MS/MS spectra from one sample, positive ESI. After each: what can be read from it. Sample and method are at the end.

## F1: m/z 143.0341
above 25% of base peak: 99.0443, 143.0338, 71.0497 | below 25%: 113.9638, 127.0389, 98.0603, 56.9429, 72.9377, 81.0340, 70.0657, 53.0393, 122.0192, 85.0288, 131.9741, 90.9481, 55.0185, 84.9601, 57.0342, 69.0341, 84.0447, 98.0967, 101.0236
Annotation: Ion formula C6H7O4+; adduct and structure open. Estimated probability 0.98. It comes off at 72 s.
Assigned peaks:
- 143.0338 C6H7O4+ (precursor)
- 99.0443 C5H7O2+
- 85.0288 C4H5O2+
- 81.0340 C5H5O+
- 71.0497 C4H7O+
- 55.0185 C3H3O+
- 53.0393 C4H5+

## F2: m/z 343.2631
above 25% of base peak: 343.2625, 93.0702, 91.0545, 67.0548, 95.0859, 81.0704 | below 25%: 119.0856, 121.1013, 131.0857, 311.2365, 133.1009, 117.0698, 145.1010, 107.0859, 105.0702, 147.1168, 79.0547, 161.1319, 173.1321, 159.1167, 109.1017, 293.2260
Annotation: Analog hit: 2-Androstenone | CC12CCC3C(CCC4CC=CCC43C)C1CCC2=O | [M+H]+ | delta +70.0419 | +C4H6O. (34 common, 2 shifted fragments) That gives C23H34O2 ([M+H]+). The scaffold is a hypothesis. It comes off at 73 s.
Assigned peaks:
- 343.2625 C23H35O2+ (precursor)
- 173.1321 C13H17+
- 161.1319 C12H17+
- 159.1167 C12H15+
- 147.1168 C11H15+
- 145.1010 C11H13+
- 133.1009 C10H13+
- 131.0857 C10H11+
- 121.1013 C9H13+
- 119.0856 C9H11+
- 117.0698 C9H9+
- 109.1017 C8H13+
- 107.0859 C8H11+
- 105.0702 C8H9+
- 95.0859 C7H11+
- 93.0702 C7H9+
- 91.0545 C7H7+
- 81.0704 C6H9+
- 79.0547 C6H7+
- 67.0548 C5H7+

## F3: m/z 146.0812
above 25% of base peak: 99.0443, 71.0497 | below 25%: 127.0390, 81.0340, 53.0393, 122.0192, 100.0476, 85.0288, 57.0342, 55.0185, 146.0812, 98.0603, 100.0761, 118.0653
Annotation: Ion formula C6H12NO3+; adduct and structure open. Estimated probability 0.94. It comes off at 73 s.
Assigned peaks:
- 146.0812 C6H12NO3+ (precursor)
- 99.0443 C5H7O2+
- 85.0288 C4H5O2+
- 81.0340 C5H5O+
- 71.0497 C4H7O+
- 57.0342 C3H5O+
- 55.0185 C3H3O+
- 53.0393 C4H5+

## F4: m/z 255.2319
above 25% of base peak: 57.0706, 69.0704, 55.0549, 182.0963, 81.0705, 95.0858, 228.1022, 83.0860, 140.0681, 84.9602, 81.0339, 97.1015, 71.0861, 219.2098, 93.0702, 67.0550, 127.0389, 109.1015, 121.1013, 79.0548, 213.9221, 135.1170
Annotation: Ion formula C16H31O2+; adduct and structure open. Class: Fatty Acyls. Estimated probability 1.00. It comes off at 74 s.
Assigned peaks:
- 135.1170 C10H15+
- 121.1013 C9H13+
- 109.1015 C8H13+
- 97.1015 C7H13+
- 95.0858 C7H11+
- 93.0702 C7H9+
- 83.0860 C6H11+
- 81.0705 C6H9+
- 81.0339 C5H5O+
- 79.0548 C6H7+
- 71.0861 C5H11+
- 69.0704 C5H9+
- 67.0550 C5H7+
- 57.0706 C4H9+
- 55.0549 C4H7+

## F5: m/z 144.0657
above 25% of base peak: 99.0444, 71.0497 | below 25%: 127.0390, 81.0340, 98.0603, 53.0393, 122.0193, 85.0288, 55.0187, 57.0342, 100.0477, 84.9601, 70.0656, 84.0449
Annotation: Ion formula C6H10NO3+; adduct and structure open. Estimated probability 1.00. It comes off at 75 s.
Assigned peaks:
- 127.0390 C6H7O3+
- 99.0444 C5H7O2+
- 85.0288 C4H5O2+
- 81.0340 C5H5O+
- 71.0497 C4H7O+
- 57.0342 C3H5O+
- 55.0187 C3H3O+
- 53.0393 C4H5+
Candidates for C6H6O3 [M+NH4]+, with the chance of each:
- 3-hydroxy-5-methylfuran-2-carbaldehyde, Cc1cc(O)c(C=O)o1 0.08
- 2-methyl-5-methylenefuran-3,4-dione, C=C1OC(C)C(=O)C1=O 0.07
- not listed 0.85

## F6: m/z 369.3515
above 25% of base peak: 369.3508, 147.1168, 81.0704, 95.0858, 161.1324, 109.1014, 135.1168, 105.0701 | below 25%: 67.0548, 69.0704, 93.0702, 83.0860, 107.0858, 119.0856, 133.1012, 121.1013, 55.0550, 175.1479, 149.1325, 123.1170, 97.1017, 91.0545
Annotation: Ion formula C27H45+; adduct and structure open. Class: Steroids and steroid derivatives. Estimated probability 1.00. It comes off at 75 s.
Assigned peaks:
- 369.3508 C27H45+ (precursor)
- 175.1479 C13H19+
- 161.1324 C12H17+
- 149.1325 C11H17+
- 147.1168 C11H15+
- 135.1168 C10H15+
- 133.1012 C10H13+
- 123.1170 C9H15+
- 121.1013 C9H13+
- 119.0856 C9H11+
- 109.1014 C8H13+
- 107.0858 C8H11+
- 105.0701 C8H9+
- 97.1017 C7H13+
- 95.0858 C7H11+
- 93.0702 C7H9+
- 91.0545 C7H7+
- 83.0860 C6H11+
- 81.0704 C6H9+
- 69.0704 C5H9+
- 67.0548 C5H7+
- 55.0550 C4H7+

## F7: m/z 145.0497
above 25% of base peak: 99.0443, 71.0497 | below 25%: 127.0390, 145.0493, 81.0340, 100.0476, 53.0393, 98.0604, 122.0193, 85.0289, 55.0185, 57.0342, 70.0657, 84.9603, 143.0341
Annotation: Ion formula C6H9O4+; adduct and structure open. Estimated probability 1.00. It comes off at 76 s.
Assigned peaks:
- 145.0493 C6H9O4+ (precursor)
- 127.0390 C6H7O3+
- 99.0443 C5H7O2+
- 85.0289 C4H5O2+
- 81.0340 C5H5O+
- 71.0497 C4H7O+
- 57.0342 C3H5O+
- 55.0185 C3H3O+
- 53.0393 C4H5+

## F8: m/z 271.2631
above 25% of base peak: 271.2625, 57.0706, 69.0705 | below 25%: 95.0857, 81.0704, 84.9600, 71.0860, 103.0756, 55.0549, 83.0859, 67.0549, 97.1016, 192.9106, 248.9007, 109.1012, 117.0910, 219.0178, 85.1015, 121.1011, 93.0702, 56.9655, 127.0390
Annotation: Likely formula C17H34O2 ([M+H]+, ion C17H35O2+). Class: Fatty Acyls. Estimated probability 0.97. It comes off at 77 s.
Assigned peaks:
- 271.2625 C17H35O2+ (precursor)
- 121.1011 C9H13+
- 117.0910 C6H13O2+
- 109.1012 C8H13+
- 103.0756 C5H11O2+
- 97.1016 C7H13+
- 95.0857 C7H11+
- 93.0702 C7H9+
- 85.1015 C6H13+
- 83.0859 C6H11+
- 81.0704 C6H9+
- 71.0860 C5H11+
- 69.0705 C5H9+
- 67.0549 C5H7+
- 57.0706 C4H9+
- 55.0549 C4H7+

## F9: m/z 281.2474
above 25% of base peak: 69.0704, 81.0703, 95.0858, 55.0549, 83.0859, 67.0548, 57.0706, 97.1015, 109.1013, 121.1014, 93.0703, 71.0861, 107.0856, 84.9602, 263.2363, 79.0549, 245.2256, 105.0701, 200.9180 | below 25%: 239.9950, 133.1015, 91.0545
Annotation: Ion formula C18H33O2+; adduct and structure open. Estimated probability 1.00. It comes off at 77 s.
Assigned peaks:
- 263.2363 C18H31O+
- 245.2256 C18H29+
- 133.1015 C10H13+
- 121.1014 C9H13+
- 109.1013 C8H13+
- 107.0856 C8H11+
- 105.0701 C8H9+
- 97.1015 C7H13+
- 95.0858 C7H11+
- 93.0703 C7H9+
- 91.0545 C7H7+
- 83.0859 C6H11+
- 81.0703 C6H9+
- 79.0549 C6H7+
- 71.0861 C5H11+
- 69.0704 C5H9+
- 67.0548 C5H7+
- 57.0706 C4H9+
- 55.0549 C4H7+

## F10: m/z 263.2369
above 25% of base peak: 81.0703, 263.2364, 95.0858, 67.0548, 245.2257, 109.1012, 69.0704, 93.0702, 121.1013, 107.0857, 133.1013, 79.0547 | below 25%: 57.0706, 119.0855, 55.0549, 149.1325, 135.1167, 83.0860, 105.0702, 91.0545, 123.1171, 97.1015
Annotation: Ion formula C18H31O+; adduct and structure open. Class: Fatty Acyls. Estimated probability 1.00. It comes off at 78 s.
Assigned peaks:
- 263.2364 C18H31O+ (precursor)
- 245.2257 C18H29+
- 149.1325 C11H17+
- 135.1167 C10H15+
- 133.1013 C10H13+
- 123.1171 C9H15+
- 121.1013 C9H13+
- 119.0855 C9H11+
- 109.1012 C8H13+
- 107.0857 C8H11+
- 105.0702 C8H9+
- 97.1015 C7H13+
- 95.0858 C7H11+
- 93.0702 C7H9+
- 91.0545 C7H7+
- 83.0860 C6H11+
- 81.0703 C6H9+
- 79.0547 C6H7+
- 69.0704 C5H9+
- 67.0548 C5H7+
- 57.0706 C4H9+
- 55.0549 C4H7+

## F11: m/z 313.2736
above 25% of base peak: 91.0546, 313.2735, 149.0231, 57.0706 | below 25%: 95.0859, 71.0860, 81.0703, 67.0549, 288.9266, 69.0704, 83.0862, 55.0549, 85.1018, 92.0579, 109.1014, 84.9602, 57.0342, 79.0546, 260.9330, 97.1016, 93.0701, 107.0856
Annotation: Ion formula C19H37O3+; adduct and structure open. Estimated probability 1.00. It comes off at 78 s.
Assigned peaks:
- 313.2735 C19H37O3+ (precursor)
- 109.1014 C8H13+
- 97.1016 C7H13+
- 95.0859 C7H11+
- 91.0546 C7H7+
- 85.1018 C6H13+
- 83.0862 C6H11+
- 81.0703 C6H9+
- 79.0546 C6H7+
- 71.0860 C5H11+
- 69.0704 C5H9+
- 67.0549 C5H7+
- 57.0706 C4H9+
- 57.0342 C3H5O+
- 55.0549 C4H7+

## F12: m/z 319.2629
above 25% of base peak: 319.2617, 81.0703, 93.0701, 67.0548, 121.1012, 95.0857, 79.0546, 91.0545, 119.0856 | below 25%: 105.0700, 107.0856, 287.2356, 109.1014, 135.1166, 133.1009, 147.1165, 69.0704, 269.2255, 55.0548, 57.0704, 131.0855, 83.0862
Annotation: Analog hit: FA 20:3;O | [M+H-H2O]+ | delta +14.0157 | +CH2. (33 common, 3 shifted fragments) Ion formula C21H35O2+. Likely change: one more CH2 (methylated form or homolog). The scaffold is a hypothesis. It comes off at 83 s.
Assigned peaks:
- 319.2617 C21H35O2+ (precursor)
- 147.1165 C11H15+
- 135.1166 C10H15+
- 133.1009 C10H13+
- 131.0855 C10H11+
- 121.1012 C9H13+
- 119.0856 C9H11+
- 109.1014 C8H13+
- 107.0856 C8H11+
- 105.0700 C8H9+
- 95.0857 C7H11+
- 93.0701 C7H9+
- 91.0545 C7H7+
- 83.0862 C6H11+
- 81.0703 C6H9+
- 79.0546 C6H7+
- 69.0704 C5H9+
- 67.0548 C5H7+
- 57.0704 C4H9+
- 55.0548 C4H7+

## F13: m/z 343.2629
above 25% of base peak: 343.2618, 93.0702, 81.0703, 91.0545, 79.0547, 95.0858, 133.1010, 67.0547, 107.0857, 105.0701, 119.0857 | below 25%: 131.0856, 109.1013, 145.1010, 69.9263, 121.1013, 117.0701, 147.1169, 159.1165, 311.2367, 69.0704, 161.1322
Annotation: Ion formula C23H35O2+; adduct and structure open. Class: Fatty Acyls. Estimated probability 1.00. It comes off at 83 s.
Assigned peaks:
- 343.2618 C23H35O2+ (precursor)
- 311.2367 C22H31O+
- 161.1322 C12H17+
- 159.1165 C12H15+
- 147.1169 C11H15+
- 145.1010 C11H13+
- 133.1010 C10H13+
- 131.0856 C10H11+
- 121.1013 C9H13+
- 119.0857 C9H11+
- 117.0701 C9H9+
- 109.1013 C8H13+
- 107.0857 C8H11+
- 105.0701 C8H9+
- 95.0858 C7H11+
- 93.0702 C7H9+
- 91.0545 C7H7+
- 81.0703 C6H9+
- 79.0547 C6H7+
- 69.0704 C5H9+
- 67.0547 C5H7+

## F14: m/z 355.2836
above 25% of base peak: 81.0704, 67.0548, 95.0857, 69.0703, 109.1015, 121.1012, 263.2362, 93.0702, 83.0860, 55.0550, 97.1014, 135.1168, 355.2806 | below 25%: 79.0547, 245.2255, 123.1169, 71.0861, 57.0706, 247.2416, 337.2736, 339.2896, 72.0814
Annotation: Likely formula C21H38O4 ([M+H]+, ion C21H39O4+). Estimated probability 0.93. It comes off at 84 s.
Assigned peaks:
- 337.2736 C21H37O3+
- 263.2362 C18H31O+
- 247.2416 C18H31+
- 135.1168 C10H15+
- 123.1169 C9H15+
- 121.1012 C9H13+
- 109.1015 C8H13+
- 97.1014 C7H13+
- 95.0857 C7H11+
- 93.0702 C7H9+
- 83.0860 C6H11+
- 81.0704 C6H9+
- 79.0547 C6H7+
- 71.0861 C5H11+
- 69.0703 C5H9+
- 67.0548 C5H7+
- 57.0706 C4H9+
- 55.0550 C4H7+

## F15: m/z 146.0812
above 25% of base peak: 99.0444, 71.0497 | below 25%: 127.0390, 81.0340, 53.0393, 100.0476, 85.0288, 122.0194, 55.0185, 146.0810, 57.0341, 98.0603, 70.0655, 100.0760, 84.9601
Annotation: Best ion formula, uncertain: C6H12NO3+. Estimated probability 0.76. It comes off at 86 s.
Assigned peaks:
- 146.0810 C6H12NO3+ (precursor)
- 99.0444 C5H7O2+
- 85.0288 C4H5O2+
- 81.0340 C5H5O+
- 71.0497 C4H7O+
- 57.0341 C3H5O+
- 55.0185 C3H3O+
- 53.0393 C4H5+

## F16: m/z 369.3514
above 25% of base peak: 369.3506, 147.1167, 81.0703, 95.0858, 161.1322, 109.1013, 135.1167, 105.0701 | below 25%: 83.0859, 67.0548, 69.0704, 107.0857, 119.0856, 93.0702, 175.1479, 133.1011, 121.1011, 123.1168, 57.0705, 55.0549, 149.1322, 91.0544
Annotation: Ion formula C27H45+; adduct and structure open. Class: Steroids and steroid derivatives. Estimated probability 1.00. It comes off at 86 s.
Assigned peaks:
- 369.3506 C27H45+ (precursor)
- 175.1479 C13H19+
- 161.1322 C12H17+
- 149.1322 C11H17+
- 147.1167 C11H15+
- 135.1167 C10H15+
- 133.1011 C10H13+
- 123.1168 C9H15+
- 121.1011 C9H13+
- 119.0856 C9H11+
- 109.1013 C8H13+
- 107.0857 C8H11+
- 105.0701 C8H9+
- 95.0858 C7H11+
- 93.0702 C7H9+
- 91.0544 C7H7+
- 83.0859 C6H11+
- 81.0703 C6H9+
- 69.0704 C5H9+
- 67.0548 C5H7+
- 57.0705 C4H9+
- 55.0549 C4H7+

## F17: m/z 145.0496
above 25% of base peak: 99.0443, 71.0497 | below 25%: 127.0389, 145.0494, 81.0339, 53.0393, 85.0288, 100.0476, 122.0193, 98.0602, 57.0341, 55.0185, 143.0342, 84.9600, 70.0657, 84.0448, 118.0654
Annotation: Ion formula C6H9O4+; adduct and structure open. Estimated probability 1.00. It comes off at 87 s.
Assigned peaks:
- 145.0494 C6H9O4+ (precursor)
- 127.0389 C6H7O3+
- 99.0443 C5H7O2+
- 85.0288 C4H5O2+
- 81.0339 C5H5O+
- 71.0497 C4H7O+
- 57.0341 C3H5O+
- 53.0393 C4H5+

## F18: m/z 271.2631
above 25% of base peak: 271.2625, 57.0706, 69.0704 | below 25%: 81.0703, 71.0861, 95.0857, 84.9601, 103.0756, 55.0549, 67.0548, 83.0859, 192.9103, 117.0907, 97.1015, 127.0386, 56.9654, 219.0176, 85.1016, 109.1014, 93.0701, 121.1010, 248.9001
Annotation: Likely formula C17H34O2 ([M+H]+, ion C17H35O2+). Estimated probability 1.00. It comes off at 88 s.
Assigned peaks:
- 271.2625 C17H35O2+ (precursor)
- 121.1010 C9H13+
- 117.0907 C6H13O2+
- 109.1014 C8H13+
- 103.0756 C5H11O2+
- 97.1015 C7H13+
- 95.0857 C7H11+
- 93.0701 C7H9+
- 85.1016 C6H13+
- 83.0859 C6H11+
- 81.0703 C6H9+
- 71.0861 C5H11+
- 69.0704 C5H9+
- 67.0548 C5H7+
- 57.0706 C4H9+
- 55.0549 C4H7+
Candidates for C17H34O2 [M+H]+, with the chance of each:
- Methyl hexadecanoate, CCCCCCCCCCCCCCCC(=O)OC 0.15
- not listed 0.85

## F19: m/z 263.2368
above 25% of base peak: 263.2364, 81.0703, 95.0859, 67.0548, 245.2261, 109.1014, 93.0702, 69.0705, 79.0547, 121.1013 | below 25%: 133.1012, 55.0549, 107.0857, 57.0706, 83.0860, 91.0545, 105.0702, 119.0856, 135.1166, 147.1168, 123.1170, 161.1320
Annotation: Ion formula C18H31O+; adduct and structure open. Class: Fatty Acyls. Estimated probability 1.00. It comes off at 88 s.
Assigned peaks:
- 263.2364 C18H31O+ (precursor)
- 245.2261 C18H29+
- 161.1320 C12H17+
- 147.1168 C11H15+
- 135.1166 C10H15+
- 133.1012 C10H13+
- 123.1170 C9H15+
- 121.1013 C9H13+
- 119.0856 C9H11+
- 109.1014 C8H13+
- 107.0857 C8H11+
- 105.0702 C8H9+
- 95.0859 C7H11+
- 93.0702 C7H9+
- 91.0545 C7H7+
- 83.0860 C6H11+
- 81.0703 C6H9+
- 79.0547 C6H7+
- 69.0705 C5H9+
- 67.0548 C5H7+
- 57.0706 C4H9+
- 55.0549 C4H7+

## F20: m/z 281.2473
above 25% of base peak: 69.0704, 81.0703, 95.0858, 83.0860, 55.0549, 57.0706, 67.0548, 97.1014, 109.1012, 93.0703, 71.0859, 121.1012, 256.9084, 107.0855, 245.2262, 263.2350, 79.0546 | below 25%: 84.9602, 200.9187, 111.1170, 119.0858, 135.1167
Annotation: Ion formula C18H33O2+; adduct and structure open. Estimated probability 1.00. It comes off at 89 s.
Assigned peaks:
- 245.2262 C18H29+
- 135.1167 C10H15+
- 121.1012 C9H13+
- 119.0858 C9H11+
- 111.1170 C8H15+
- 109.1012 C8H13+
- 107.0855 C8H11+
- 97.1014 C7H13+
- 95.0858 C7H11+
- 93.0703 C7H9+
- 83.0860 C6H11+
- 81.0703 C6H9+
- 79.0546 C6H7+
- 71.0859 C5H11+
- 69.0704 C5H9+
- 67.0548 C5H7+
- 57.0706 C4H9+
- 55.0549 C4H7+

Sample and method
Mass spectrometer: Q Exactive Plus
Method: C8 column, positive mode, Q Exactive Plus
Run type: blank
Title: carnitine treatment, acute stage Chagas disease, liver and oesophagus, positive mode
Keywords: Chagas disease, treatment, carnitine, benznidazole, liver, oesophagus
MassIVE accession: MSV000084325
